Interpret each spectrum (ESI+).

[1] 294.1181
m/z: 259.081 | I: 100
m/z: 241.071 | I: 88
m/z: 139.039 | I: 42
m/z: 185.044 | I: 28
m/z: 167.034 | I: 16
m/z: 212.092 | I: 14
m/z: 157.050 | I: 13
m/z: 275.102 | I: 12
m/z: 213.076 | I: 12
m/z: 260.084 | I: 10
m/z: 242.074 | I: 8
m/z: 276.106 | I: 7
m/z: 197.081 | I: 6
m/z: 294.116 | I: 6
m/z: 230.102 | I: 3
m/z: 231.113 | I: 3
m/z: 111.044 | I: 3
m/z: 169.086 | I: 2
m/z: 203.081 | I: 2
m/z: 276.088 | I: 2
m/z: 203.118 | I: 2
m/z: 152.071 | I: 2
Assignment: Ion C11H20NO8+, likely [M+NH4]+ of C11H16O8; structure open. Confidence 0.95. Retention time: 0.8 min.
Peaks: 294.116: precursor; 259.081: C11H15O7+ loss of H2O + NH3; 241.071: C11H13O6+ loss of 2 H2O + NH3; 213.076: C10H13O5+ loss of CH7NO3; 212.092: C10H14NO4+ loss of CH6O4; 197.081: C10H13O4+ loss of CH7NO4; 185.044: C8H9O5+; 167.034: C8H7O4+; 157.050: C7H9O4+; 139.039: C7H7O3+

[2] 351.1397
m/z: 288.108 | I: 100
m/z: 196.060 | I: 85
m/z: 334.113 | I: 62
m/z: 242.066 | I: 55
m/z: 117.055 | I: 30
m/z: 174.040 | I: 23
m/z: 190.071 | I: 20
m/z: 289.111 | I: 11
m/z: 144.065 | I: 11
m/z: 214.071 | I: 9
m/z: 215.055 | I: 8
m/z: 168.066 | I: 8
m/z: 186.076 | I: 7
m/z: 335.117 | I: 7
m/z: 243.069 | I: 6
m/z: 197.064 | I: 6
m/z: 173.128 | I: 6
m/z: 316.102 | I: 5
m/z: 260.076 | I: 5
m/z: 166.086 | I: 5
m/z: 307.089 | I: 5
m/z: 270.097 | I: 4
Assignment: Ion C13H23N2O9+, likely [M+NH4]+ of C13H19NO9; structure open. Confidence 0.91. Retention time: 1.3 min.
Peaks: 334.113: C13H20NO9+ loss of NH3; 316.102: C13H18NO8+ loss of H2O + NH3; 288.108: C12H18NO7+ loss of CH5NO2; 270.097: C12H16NO6+ loss of CH7NO3; 260.076: C10H14NO7+ loss of C3H9NO2; 242.066: C10H12NO6+; 215.055: C9H11O6+; 214.071: C9H12NO5+; 190.071: C7H12NO5+; 186.076: C8H12NO4+; 174.040: C6H8NO5+; 173.128: C8H17N2O2+; 168.066: C8H10NO3+; 166.086: C9H12NO2+; 144.065: C6H10NO3+; 117.055: C5H9O3+

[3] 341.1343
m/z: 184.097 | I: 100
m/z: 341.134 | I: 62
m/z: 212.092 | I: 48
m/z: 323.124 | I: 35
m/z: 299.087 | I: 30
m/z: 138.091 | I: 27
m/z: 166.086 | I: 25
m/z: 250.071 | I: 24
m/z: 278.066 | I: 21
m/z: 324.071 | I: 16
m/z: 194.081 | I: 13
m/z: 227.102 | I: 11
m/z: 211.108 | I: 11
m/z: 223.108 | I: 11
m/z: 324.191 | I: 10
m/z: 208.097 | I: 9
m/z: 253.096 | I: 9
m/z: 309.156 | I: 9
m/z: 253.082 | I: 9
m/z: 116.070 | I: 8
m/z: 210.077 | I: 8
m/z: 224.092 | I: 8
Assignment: Composition C15H21N2O7+; not identified further. Confidence 0.99. Retention time: 1.5 min.
Peaks: 341.134: precursor; 323.124: C15H19N2O6+ loss of H2O; 299.087: C12H15N2O7+ loss of C3H6; 278.066: C13H12NO6+ loss of C2H9NO; 253.082: C11H13N2O5+ loss of C4H8O2; 250.071: C12H12NO5+ loss of C3H9NO2; 227.102: C10H15N2O4+; 224.092: C11H14NO4+; 223.108: C11H15N2O3+; 212.092: C10H14NO4+; 211.108: C10H15N2O3+; 210.077: C10H12NO4+; 208.097: C11H14NO3+; 194.081: C10H12NO3+; 184.097: C9H14NO3+; 166.086: C9H12NO2+; 138.091: C8H12NO+; 116.070: C5H10NO2+

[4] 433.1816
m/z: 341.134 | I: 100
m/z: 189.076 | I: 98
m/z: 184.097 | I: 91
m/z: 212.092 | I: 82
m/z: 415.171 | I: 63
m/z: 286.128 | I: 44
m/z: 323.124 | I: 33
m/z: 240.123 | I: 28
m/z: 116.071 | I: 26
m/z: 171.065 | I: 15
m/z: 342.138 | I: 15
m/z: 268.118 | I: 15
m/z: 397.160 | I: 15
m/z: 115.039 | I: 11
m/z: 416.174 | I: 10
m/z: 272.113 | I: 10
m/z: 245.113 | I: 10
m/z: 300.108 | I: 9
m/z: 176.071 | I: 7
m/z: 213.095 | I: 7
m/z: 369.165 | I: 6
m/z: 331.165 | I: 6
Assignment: Ion C18H29N2O10+, likely [M+H]+ of C18H28N2O10; structure open. Class: Carboxylic acids and derivatives. Confidence 0.99. Retention time: 1.6 min.
Peaks: 415.171: C18H27N2O9+ loss of H2O; 397.160: C18H25N2O8+ loss of 2 H2O; 369.165: C17H25N2O7+ loss of CH2O2 + H2O; 341.134: C15H21N2O7+ loss of C3H8O3; 323.124: C15H19N2O6+; 300.108: C13H18NO7+; 286.128: C13H20NO6+; 272.113: C12H18NO6+; 268.118: C13H18NO5+; 245.113: C10H17N2O5+; 240.123: C12H18NO4+; 212.092: C10H14NO4+; 189.076: C8H13O5+; 184.097: C9H14NO3+; 176.071: C10H10NO2+; 171.065: C8H11O4+; 116.071: C5H10NO2+; 115.039: C5H7O3+

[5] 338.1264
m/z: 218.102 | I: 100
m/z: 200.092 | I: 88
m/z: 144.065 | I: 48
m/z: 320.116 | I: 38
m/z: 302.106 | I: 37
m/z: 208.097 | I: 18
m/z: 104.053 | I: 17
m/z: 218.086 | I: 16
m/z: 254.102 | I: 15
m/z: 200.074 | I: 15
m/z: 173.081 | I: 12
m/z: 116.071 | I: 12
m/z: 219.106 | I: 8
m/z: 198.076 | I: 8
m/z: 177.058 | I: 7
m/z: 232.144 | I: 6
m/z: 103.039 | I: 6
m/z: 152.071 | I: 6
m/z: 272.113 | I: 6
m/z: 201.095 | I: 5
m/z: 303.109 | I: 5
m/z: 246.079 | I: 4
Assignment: Ion C13H24NO7S+, likely [M+H]+ of C13H23NO7S; structure open. Confidence 0.90. Retention time: 1.9 min.
Peaks: 320.116: C13H22NO6S+ loss of H2O; 302.106: C13H20NO5S+ loss of 2 H2O; 272.113: C12H18NO6+ loss of CH6OS; 254.102: C12H16NO5+ loss of CH8O2S; 246.079: C10H16NO4S+ loss of C3H8O3; 218.102: C9H16NO5+; 208.097: C11H14NO3+; 200.092: C9H14NO4+; 200.074: C9H14NO2S+; 198.076: C9H12NO4+; 177.058: C7H13O3S+; 173.081: C8H13O4+; 152.071: C8H10NO2+; 144.065: C6H10NO3+; 116.071: C5H10NO2+; 104.053: C4H10NS+; 103.039: C4H7O3+

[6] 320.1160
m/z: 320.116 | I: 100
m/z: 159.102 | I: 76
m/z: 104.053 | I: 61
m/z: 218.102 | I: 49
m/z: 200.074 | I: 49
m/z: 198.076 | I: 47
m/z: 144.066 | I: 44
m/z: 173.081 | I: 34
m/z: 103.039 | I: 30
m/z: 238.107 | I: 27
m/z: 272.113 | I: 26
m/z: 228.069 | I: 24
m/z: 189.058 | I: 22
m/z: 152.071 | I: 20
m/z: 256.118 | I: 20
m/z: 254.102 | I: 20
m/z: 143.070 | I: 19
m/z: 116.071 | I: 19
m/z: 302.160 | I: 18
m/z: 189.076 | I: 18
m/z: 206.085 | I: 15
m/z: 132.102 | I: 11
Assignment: Ion formula probably C13H22NO6S+. Confidence 0.52. Retention time: 2.2 min.
Peaks: 320.116: precursor; 272.113: C12H18NO6+ loss of CH4S; 256.118: C12H18NO5+ loss of CH4OS; 254.102: C12H16NO5+ loss of CH6OS; 238.107: C12H16NO4+ loss of CH6O2S; 228.069: C10H14NO3S+ loss of C3H8O3; 218.102: C9H16NO5+; 206.085: C8H16NO3S+; 200.074: C9H14NO2S+; 198.076: C9H12NO4+; 189.076: C8H13O5+; 189.058: C8H13O3S+; 173.081: C8H13O4+; 159.102: C8H15O3+; 152.071: C8H10NO2+; 144.066: C6H10NO3+; 143.070: C7H11O3+; 132.102: C6H14NO2+; 116.071: C5H10NO2+; 104.053: C4H10NS+; 103.039: C4H7O3+

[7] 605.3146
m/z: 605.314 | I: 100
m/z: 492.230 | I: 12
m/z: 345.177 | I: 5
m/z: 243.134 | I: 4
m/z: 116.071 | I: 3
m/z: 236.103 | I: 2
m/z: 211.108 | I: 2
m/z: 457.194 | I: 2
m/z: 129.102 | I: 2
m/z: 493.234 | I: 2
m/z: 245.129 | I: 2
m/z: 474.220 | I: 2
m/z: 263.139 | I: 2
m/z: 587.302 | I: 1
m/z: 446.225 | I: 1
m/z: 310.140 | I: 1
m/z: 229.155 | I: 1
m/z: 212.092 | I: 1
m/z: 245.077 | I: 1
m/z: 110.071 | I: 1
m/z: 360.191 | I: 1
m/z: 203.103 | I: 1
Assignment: Formula C25H44N6O11 ([M+H]+), rings plus double bonds: 7. No structure assigned. Retention time: 2.2 min.
Peaks: 605.314: precursor; 587.302: C25H43N6O10+ loss of H2O; 492.230: C19H34N5O10+; 474.220: C19H32N5O9+; 457.194: C19H29N4O9+; 446.225: C18H32N5O8+; 310.140: C14H20N3O5+; 263.139: C14H19N2O3+; 245.129: C14H17N2O2+; 245.077: C9H13N2O6+; 243.134: C11H19N2O4+; 236.103: C11H14N3O3+; 229.155: C11H21N2O3+; 212.092: C10H14NO4+; 211.108: C10H15N2O3+; 203.103: C8H15N2O4+; 129.102: C6H13N2O+; 116.071: C5H10NO2+; 110.071: C5H8N3+

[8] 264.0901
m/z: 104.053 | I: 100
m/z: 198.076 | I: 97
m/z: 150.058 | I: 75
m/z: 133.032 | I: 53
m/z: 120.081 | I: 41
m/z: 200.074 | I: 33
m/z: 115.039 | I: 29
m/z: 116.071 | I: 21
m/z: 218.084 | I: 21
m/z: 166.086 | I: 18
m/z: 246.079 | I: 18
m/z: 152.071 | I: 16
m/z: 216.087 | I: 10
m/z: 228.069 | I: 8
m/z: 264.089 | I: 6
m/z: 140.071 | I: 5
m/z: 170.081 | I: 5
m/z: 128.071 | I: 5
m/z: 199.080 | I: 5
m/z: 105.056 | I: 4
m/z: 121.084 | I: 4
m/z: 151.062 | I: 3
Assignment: Ion C10H18NO5S+, likely [M+H]+ of C10H17NO5S; structure open. Class: Carboxylic acids and derivatives. Confidence 0.95. Retention time: 2.3 min.
Peaks: 264.089: precursor; 246.079: C10H16NO4S+ loss of H2O; 228.069: C10H14NO3S+ loss of 2 H2O; 218.084: C9H16NO3S+ loss of CH2O2; 216.087: C9H14NO5+ loss of CH4S; 200.074: C9H14NO2S+ loss of CH2O2 + H2O; 198.076: C9H12NO4+ loss of CH6OS; 170.081: C8H12NO3+ loss of C2H6O2S; 166.086: C9H12NO2+ loss of CH6O3S; 152.071: C8H10NO2+; 150.058: C5H12NO2S+; 140.071: C7H10NO2+; 133.032: C5H9O2S+; 128.071: C6H10NO2+; 120.081: C8H10N+; 116.071: C5H10NO2+; 115.039: C5H7O3+; 104.053: C4H10NS+

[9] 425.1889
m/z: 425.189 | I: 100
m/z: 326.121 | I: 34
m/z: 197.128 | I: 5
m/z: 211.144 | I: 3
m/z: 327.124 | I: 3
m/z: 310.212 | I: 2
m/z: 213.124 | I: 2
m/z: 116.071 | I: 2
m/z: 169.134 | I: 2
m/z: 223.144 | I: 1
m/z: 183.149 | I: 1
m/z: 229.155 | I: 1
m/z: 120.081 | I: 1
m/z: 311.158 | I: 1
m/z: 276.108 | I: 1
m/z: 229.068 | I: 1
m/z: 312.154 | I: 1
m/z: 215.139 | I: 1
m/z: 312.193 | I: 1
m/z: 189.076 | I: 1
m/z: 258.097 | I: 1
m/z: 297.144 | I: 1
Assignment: Ion C18H30N2NaO8+, likely [M+Na]+ of C18H30N2O8; structure open. Class: Carboxylic acids and derivatives. Another ion of the same compound would help confirm this. Confidence 0.91. Retention time: 2.6 min.
Peaks: 425.189: precursor; 326.121: C13H21NNaO7+ loss of C5H9NO; 213.124: C10H17N2O3+; 211.144: C11H19N2O2+; 197.128: C10H17N2O2+; 169.134: C9H17N2O+; 116.071: C5H10NO2+

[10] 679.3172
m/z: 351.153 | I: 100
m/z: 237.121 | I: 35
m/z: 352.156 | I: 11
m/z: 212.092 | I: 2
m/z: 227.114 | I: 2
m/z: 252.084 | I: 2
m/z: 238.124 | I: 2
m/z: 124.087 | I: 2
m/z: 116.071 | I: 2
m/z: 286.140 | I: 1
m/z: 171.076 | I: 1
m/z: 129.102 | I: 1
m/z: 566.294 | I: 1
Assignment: Ion C30H48N4NaO12+, likely [2M+Na]+ of C15H24N2O6; structure open. Another ion of the same compound would help confirm this. Confidence 0.91. Retention time: 2.6 min.
Peaks: 237.121: C10H18N2NaO3+

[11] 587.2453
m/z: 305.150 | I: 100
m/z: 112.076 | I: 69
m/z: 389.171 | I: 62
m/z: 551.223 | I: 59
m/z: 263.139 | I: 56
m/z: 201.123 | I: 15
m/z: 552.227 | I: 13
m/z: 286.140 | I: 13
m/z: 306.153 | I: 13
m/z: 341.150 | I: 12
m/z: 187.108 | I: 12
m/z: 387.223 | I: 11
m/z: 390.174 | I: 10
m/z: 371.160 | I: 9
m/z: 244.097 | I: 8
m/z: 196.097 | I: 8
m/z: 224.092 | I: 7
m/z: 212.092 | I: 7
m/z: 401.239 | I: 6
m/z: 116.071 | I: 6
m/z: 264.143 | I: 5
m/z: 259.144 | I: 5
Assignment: Ion C26H39N2O13+, likely [M+H]+ of C26H38N2O13; structure open. Confidence 0.92. Retention time: 2.7 min.
Peaks: 551.223: C26H35N2O11+ loss of 2 H2O; 389.171: C20H25N2O6+; 305.150: C16H21N2O4+; 263.139: C14H19N2O3+; 259.144: C15H19N2O2+; 244.097: C14H14NO3+; 224.092: C11H14NO4+; 212.092: C10H14NO4+; 201.123: C9H17N2O3+; 196.097: C10H14NO3+; 187.108: C8H15N2O3+; 116.071: C5H10NO2+; 112.076: C6H10NO+

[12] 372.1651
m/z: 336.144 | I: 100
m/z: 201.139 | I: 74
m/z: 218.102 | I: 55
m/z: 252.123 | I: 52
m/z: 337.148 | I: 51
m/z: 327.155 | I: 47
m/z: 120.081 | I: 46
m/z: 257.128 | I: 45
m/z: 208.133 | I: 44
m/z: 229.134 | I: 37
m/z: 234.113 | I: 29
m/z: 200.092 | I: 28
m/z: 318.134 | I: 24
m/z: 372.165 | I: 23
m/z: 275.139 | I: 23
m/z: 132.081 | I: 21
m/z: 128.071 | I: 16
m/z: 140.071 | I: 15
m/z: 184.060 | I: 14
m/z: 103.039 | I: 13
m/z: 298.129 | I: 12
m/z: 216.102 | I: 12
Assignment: Ion C17H26NO8+, likely [M+H]+ of C17H25NO8; structure open. Confidence 0.94. Retention time: 2.9 min.
Peaks: 372.165: precursor; 336.144: C17H22NO6+ loss of 2 H2O; 318.134: C17H20NO5+ loss of 3 H2O; 298.129: C14H20NO6+ loss of C3H6O2; 252.123: C13H18NO4+; 234.113: C13H16NO3+; 218.102: C9H16NO5+; 208.133: C12H18NO2+; 200.092: C9H14NO4+; 184.060: C8H10NO4+; 140.071: C7H10NO2+; 132.081: C9H10N+; 128.071: C6H10NO2+; 120.081: C8H10N+; 103.039: C4H7O3+

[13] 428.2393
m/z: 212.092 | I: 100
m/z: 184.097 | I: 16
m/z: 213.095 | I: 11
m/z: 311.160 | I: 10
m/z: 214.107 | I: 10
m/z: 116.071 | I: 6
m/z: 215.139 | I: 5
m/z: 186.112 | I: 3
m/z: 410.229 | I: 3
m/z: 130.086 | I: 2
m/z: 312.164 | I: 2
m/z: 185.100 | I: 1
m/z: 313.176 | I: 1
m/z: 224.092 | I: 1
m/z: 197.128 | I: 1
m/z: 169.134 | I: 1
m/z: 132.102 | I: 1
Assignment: Ion C20H34N3O7+, likely [M+H]+ of C20H33N3O7; structure open. Confidence 0.97. Retention time: 3.1 min.
Peaks: 311.160: C15H23N2O5+; 215.139: C10H19N2O3+; 214.107: C10H16NO4+; 212.092: C10H14NO4+; 184.097: C9H14NO3+; 116.071: C5H10NO2+

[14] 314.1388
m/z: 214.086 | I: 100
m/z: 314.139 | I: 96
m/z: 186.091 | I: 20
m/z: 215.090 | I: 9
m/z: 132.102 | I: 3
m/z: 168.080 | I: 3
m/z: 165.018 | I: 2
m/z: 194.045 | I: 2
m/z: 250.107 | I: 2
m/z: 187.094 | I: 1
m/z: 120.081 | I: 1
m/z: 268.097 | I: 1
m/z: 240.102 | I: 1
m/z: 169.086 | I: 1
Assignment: Ion formula probably C18H20NO4+. Confidence 0.82. Retention time: 3.1 min.
Peaks: 314.139: precursor; 214.086: C13H12NO2+; 186.091: C12H12NO+

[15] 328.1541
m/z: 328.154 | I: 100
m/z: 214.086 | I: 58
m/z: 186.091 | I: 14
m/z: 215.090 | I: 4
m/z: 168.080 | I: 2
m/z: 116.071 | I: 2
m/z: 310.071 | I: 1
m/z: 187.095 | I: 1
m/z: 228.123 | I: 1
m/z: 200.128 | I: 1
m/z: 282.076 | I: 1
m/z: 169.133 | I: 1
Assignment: Ion C19H22NO4+, likely [M+H]+ of C19H21NO4; structure open. Confidence 0.74. Retention time: 3.7 min.
Peaks: 328.154: precursor; 214.086: C13H12NO2+; 186.091: C12H12NO+

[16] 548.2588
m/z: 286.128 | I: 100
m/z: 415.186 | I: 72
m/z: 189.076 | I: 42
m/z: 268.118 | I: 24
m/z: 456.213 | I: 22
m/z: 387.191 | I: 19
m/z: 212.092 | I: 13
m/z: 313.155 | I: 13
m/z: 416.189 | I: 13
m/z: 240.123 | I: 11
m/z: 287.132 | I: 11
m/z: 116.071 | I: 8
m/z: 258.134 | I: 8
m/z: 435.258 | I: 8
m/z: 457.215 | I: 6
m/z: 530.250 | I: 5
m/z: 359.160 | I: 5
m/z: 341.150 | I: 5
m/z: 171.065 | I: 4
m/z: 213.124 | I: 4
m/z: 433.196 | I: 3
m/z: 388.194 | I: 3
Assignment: Ion C27H38N3O9+, likely [M+H]+ of C27H37N3O9; structure open. Confidence 0.93. Retention time: 3.7 min.
Peaks: 530.250: C27H36N3O8+ loss of H2O; 456.213: C24H30N3O6+ loss of C3H8O3; 415.186: C22H27N2O6+; 387.191: C21H27N2O5+; 359.160: C19H23N2O5+; 341.150: C19H21N2O4+; 313.155: C18H21N2O3+; 286.128: C13H20NO6+; 268.118: C13H18NO5+; 258.134: C12H20NO5+; 240.123: C12H18NO4+; 212.092: C10H14NO4+; 189.076: C8H13O5+; 171.065: C8H11O4+; 116.071: C5H10NO2+

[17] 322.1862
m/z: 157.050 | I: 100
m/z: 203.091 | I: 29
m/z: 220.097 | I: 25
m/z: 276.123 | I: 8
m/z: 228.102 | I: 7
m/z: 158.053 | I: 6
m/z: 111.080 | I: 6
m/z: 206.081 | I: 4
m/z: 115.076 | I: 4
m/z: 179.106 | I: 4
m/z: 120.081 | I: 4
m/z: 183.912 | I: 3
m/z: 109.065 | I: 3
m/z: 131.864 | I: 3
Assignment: Composition C14H28NO7+; not identified further. Confidence 0.92. Retention time: 4.2 min.
Peaks: 220.097: C12H14NO3+; 206.081: C11H12NO3+; 203.091: C9H15O5+; 179.106: C11H15O2+; 157.050: C7H9O4+; 115.076: C6H11O2+; 111.080: C7H11O+

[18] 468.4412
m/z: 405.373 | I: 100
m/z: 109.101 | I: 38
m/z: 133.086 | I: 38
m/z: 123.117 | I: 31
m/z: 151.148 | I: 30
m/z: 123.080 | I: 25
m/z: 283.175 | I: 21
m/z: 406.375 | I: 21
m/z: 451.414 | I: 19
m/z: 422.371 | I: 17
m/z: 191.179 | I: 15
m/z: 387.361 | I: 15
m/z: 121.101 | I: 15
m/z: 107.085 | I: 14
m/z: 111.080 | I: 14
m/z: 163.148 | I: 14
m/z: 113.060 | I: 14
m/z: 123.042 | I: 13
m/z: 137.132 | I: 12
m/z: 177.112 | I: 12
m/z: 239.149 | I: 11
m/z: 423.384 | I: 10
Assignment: Ion C29H58NO3+, likely [M+NH4]+ of C29H54O3; structure open. Confidence 0.88. Retention time: 8.6 min.
Peaks: 451.414: C29H55O3+ loss of NH3; 423.384: C27H51O3+ loss of C2H7N; 405.373: C27H49O2+ loss of C2H9NO; 387.361: C27H47O+ loss of C2H11NO2; 191.179: C14H23+; 163.148: C12H19+; 151.148: C11H19+; 137.132: C10H17+; 123.117: C9H15+; 123.080: C8H11O+; 121.101: C9H13+; 113.060: C6H9O2+; 111.080: C7H11O+; 109.101: C8H13+; 107.085: C8H11+

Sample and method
Organism: Streptomyces sp. BK674
MS platform: Q Exactive
Preparation in this study: Culture supernatant dried, extracted with methanol:water 1:1; reverse phase C18 LC-MS/MS on Q Exactive, positive electrospray ionization.
Medium: R2A
Material: culture supernatant
Strain: Streptomyces sp. BK674
Extract: methanol-water (1:1)
Method: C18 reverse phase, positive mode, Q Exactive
Project: Populus trees 153 microbial isolates
Keywords: Populus tree, Plant-microbiome
MassIVE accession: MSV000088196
